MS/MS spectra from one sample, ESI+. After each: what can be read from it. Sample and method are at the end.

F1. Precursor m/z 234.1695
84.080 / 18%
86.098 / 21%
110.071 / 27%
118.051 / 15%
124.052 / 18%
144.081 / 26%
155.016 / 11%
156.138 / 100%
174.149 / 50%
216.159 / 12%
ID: Ion formula C11H24NO4+; adduct and structure open. (p = 0.96). It comes off at 152 s.
Peak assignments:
- 84.080 C5H10N+
- 124.052 C7H8O2+•
- 156.138 C9H18NO+ loss of C2H6O3
- 174.149 C9H20NO2+ loss of C2H4O2
- 216.159 C11H22NO3+ loss of H2O

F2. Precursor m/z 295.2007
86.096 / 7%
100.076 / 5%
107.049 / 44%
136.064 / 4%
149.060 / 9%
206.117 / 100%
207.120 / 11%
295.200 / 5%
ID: Best ion formula, uncertain: C16H27N2O3+. (p = 0.59). It comes off at 107 s.
Chance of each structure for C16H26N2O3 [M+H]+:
- 0.18 O=C(CCc1ccc(O)cc1)NCCCNCCCCO (in silico)
- 0.82 other
Peak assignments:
- 86.096 C5H12N+
- 100.076 C5H10NO+
- 107.049 C7H7O+
- 149.060 C9H9O2+
- 206.117 C12H16NO2+ loss of C4H11NO
- 295.200 C16H27N2O3+ precursor

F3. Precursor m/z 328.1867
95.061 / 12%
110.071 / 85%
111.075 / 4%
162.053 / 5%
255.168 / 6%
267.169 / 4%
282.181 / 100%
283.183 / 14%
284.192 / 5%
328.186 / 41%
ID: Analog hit: a known compound | CCCCCCCCC(=O)NC(Cc1c[nH]cn1)C(=O)O | [M+H]+ | delta +31.9898 | +O2. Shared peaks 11, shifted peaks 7. So [M+H]+ of C15H25N3O5. The formula is firmer than the structure. It comes off at 130 s.
Peak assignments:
- 95.061 C5H7N2+
- 110.071 C5H8N3+
- 255.168 C13H23N2O3+ loss of C2H3NO2
- 267.169 C14H23N2O3+ loss of CH3NO2
- 282.181 C14H24N3O3+ loss of CH2O2
- 328.186 C15H26N3O5+ precursor

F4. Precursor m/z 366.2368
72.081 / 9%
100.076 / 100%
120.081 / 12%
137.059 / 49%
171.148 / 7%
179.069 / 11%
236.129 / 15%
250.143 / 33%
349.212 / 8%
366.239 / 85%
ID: C19H32N3O4+; most likely C19H31N3O4 as [M+H]+. No structure assigned. (p = 0.87). It comes off at 157 s.
Chance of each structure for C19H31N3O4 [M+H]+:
- 0.19 COc1cc(CCC(=O)NCCCCNCCCNC(C)=O)ccc1O (in silico)
- 0.81 other
Peak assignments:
- 72.081 C4H10N+
- 100.076 C5H10NO+
- 120.081 C8H10N+
- 137.059 C8H9O2+
- 171.148 C9H19N2O+
- 179.069 C10H11O3+
- 236.129 C16H16N2+•
- 250.143 C14H20NO3+
- 349.212 C19H29N2O4+ loss of NH3
- 366.239 C19H32N3O4+ precursor

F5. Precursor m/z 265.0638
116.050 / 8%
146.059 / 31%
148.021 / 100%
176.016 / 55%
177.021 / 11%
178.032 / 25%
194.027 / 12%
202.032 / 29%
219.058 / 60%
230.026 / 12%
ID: C12H13N2O3S+; most likely C12H12N2O3S as [M+H]+. No structure assigned. (p = 0.98). It comes off at 149 s.
Chance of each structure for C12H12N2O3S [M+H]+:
- 0.08 NC(CSc1cc(O)cc2cccnc12)C(=O)O (in silico)
- 0.04 NC(CSc1cc[n+]([O-])c2ccccc12)C(=O)O
- 0.03 NC(CSc1[nH]c2ccccc2c1C=O)C(=O)O (in silico)
- 0.85 other
Peak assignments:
- 116.050 C8H6N+
- 146.059 C9H8NO+
- 148.021 C8H6NS+
- 176.016 C9H6NOS+ loss of C3H7NO2
- 178.032 C9H8NOS+ loss of C3H5NO2
- 194.027 C9H8NO2S+ loss of C3H5NO
- 202.032 C11H8NOS+ loss of CH5NO2
- 219.058 C11H11N2OS+ loss of CH2O2
- 230.026 C12H8NO2S+ loss of H2O + NH3

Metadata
Sample origin: Mus musculus
Mass spectrometer: maXis
Preparation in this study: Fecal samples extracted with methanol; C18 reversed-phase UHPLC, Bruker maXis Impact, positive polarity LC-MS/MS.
Extract: methanol
Material: feces
Method: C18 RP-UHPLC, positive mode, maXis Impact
Title: SEED Mouse Fecal
